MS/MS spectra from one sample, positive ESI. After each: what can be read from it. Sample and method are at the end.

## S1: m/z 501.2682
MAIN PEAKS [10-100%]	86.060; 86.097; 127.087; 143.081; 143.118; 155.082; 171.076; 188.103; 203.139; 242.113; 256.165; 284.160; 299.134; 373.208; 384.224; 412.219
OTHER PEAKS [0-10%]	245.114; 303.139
Likely formula C21H36N6O8 ([M+H]+, ion C21H37N6O8+). Retention time: 1.2 min.
Structure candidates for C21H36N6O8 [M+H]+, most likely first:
  0.11 CCC(C)C(NC(=O)CNC(=O)C1CC(O)CN1C(=O)C(C)NC(=O)CN)C(=O)NC(C)C(=O)O (in silico)
  0.89 none of these
Peak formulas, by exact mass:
  86.060 = C4H8NO+
  86.097 = C5H12N+
  143.081 = C6H11N2O2+
  143.118 = C7H15N2O+
  171.076 = C7H11N2O3+
  188.103 = C7H14N3O3+
  203.139 = C9H19N2O3+
  242.113 = C10H16N3O4+
  256.165 = C12H22N3O3+
  284.160 = C13H22N3O4+
  299.134 = C12H19N4O5+
  373.208 = C16H29N4O6+
  384.224 = C17H30N5O5+
  412.219 = C18H30N5O6+

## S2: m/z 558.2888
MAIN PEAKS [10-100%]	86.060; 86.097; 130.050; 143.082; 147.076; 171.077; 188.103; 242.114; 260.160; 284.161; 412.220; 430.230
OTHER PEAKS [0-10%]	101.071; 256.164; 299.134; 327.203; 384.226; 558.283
Likely formula C23H39N7O9 ([M+H]+, ion C23H40N7O9+). Retention time: 1.0 min.
Peak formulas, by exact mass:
  86.060 = C4H8NO+
  86.097 = C5H12N+
  101.071 = C4H9N2O+
  130.050 = C5H8NO3+
  143.082 = C6H11N2O2+
  147.076 = C5H11N2O3+
  171.077 = C7H11N2O3+
  188.103 = C7H14N3O3+
  260.160 = C11H22N3O4+
  412.220 = C18H30N5O6+
  430.230 = C18H32N5O7+
  558.283 = precursor

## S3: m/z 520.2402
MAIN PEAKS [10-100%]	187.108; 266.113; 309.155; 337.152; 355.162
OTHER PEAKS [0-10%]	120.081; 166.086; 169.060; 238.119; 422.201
No confident match or formula. Retention time: 0.6 min.

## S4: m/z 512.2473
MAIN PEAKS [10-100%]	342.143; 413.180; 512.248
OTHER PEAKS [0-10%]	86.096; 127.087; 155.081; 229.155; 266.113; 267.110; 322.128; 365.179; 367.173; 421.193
Likely formula C24H35N5O6 ([M+Na]+, ion C24H35N5NaO6+). Another ion of the same compound would help confirm this. Retention time: 2.2 min.
Peak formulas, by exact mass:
  266.113 = C12H16N3O4+
  365.179 = C15H26N4NaO5+
  512.248 = precursor

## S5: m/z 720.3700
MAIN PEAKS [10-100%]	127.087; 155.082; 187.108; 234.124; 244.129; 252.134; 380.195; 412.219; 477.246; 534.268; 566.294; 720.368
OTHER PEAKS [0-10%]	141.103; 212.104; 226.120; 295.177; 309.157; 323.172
Likely formula C32H49N9O10 ([M+H]+, ion C32H50N9O10+). Retention time: 1.6 min.
Structure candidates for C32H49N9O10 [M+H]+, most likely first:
  0.17 CC(NC(=O)C1CCCN1C(=O)CNC(=O)C(C)NC(=O)C1CCCN1C(=O)CNC(=O)C1CCCN1C(=O)C1CCCN1C(=O)CN)C(=O)O (in silico)
  0.83 none of these
Peak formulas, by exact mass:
  141.103 = C7H13N2O+
  187.108 = C8H15N2O3+
  212.104 = C9H14N3O3+
  234.124 = C12H16N3O2+
  244.129 = C10H18N3O4+
  252.134 = C12H18N3O3+
  295.177 = C14H23N4O3+
  720.368 = precursor

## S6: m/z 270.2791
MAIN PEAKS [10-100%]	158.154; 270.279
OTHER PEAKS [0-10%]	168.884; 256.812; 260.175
Ion formula C17H36NO+; adduct and structure open. Retention time: 5.7 min.
Peak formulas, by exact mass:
  158.154 = C9H20NO+
  270.279 = precursor

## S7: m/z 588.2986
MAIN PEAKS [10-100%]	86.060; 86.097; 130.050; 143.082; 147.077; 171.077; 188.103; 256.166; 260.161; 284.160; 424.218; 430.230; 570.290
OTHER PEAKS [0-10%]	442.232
Likely formula C24H41N7O10 ([M+H]+, ion C24H42N7O10+). Retention time: 1.1 min.
Peak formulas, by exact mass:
  86.060 = C4H8NO+
  86.097 = C5H12N+
  130.050 = C5H8NO3+
  143.082 = C6H11N2O2+
  147.077 = C5H11N2O3+
  171.077 = C7H11N2O3+
  188.103 = C7H14N3O3+
  256.166 = C12H22N3O3+
  284.160 = C13H22N3O4+
  430.230 = C18H32N5O7+
  570.290 = C24H40N7O9+

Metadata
Species: Pseudomonas sp. 1606 and Bacillus
Acquired on: Q Exactive
Preparation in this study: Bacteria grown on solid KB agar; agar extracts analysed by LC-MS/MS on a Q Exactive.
Sample: time: 24 h
Study: Pseud Bac interaction
